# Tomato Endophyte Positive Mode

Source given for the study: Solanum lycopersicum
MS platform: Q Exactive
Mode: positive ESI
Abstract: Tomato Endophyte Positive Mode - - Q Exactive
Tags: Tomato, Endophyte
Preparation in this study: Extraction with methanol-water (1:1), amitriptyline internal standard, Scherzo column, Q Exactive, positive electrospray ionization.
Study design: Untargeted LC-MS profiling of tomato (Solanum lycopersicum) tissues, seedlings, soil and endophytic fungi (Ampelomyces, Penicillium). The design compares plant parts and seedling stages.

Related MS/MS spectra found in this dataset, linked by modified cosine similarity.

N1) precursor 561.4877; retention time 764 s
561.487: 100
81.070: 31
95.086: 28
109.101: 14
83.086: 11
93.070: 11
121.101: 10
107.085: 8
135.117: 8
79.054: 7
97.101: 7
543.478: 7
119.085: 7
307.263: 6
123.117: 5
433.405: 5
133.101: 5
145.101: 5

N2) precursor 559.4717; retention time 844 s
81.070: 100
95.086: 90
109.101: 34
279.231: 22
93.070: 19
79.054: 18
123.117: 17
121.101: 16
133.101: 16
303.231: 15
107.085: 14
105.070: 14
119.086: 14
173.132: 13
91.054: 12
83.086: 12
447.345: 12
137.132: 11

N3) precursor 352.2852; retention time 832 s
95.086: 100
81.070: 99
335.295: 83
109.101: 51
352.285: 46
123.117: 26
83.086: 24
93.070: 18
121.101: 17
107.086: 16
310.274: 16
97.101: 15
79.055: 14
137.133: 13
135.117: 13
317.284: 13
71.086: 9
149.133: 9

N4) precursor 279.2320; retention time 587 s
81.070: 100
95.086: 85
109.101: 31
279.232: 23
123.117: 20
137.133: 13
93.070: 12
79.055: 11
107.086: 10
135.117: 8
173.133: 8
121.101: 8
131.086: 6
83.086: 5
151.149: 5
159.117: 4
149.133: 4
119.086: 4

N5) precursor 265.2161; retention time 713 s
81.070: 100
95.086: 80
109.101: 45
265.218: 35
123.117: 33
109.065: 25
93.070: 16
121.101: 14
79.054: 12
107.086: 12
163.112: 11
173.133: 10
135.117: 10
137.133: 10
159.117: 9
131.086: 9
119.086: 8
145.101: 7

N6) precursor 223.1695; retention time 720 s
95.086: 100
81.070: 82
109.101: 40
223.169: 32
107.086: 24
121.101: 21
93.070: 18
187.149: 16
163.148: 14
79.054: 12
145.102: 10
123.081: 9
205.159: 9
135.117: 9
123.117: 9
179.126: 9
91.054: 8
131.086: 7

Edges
N4 - N5: 14.016 (+CH2)
N2 - N4: 280.240 (+C18H32O2)
N4 - N6: 56.062 (+C4H8)
N1 - N4: 282.256 (+C18H34O2)
N3 - N4: 73.053 (+C3H7NO)

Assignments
N4: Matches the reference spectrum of FA 18:3: C18H30O2, ion [M+H]+.
N5: The ion is C17H29O2+. Class: Fatty Acyls.
N2: Assigned ions: 279.231 C18H31O2+, 109.101 C8H13+, 95.086 C7H11+, 93.070 C7H9+, 81.070 C6H9+, 79.054 C6H7+. Ion formula probably C36H63O4+.
N6: The ion is C14H23O2+.
N1: The ion is C36H65O4+. Class: Fatty Acyls.
N3: The ion is C21H38NO3+.
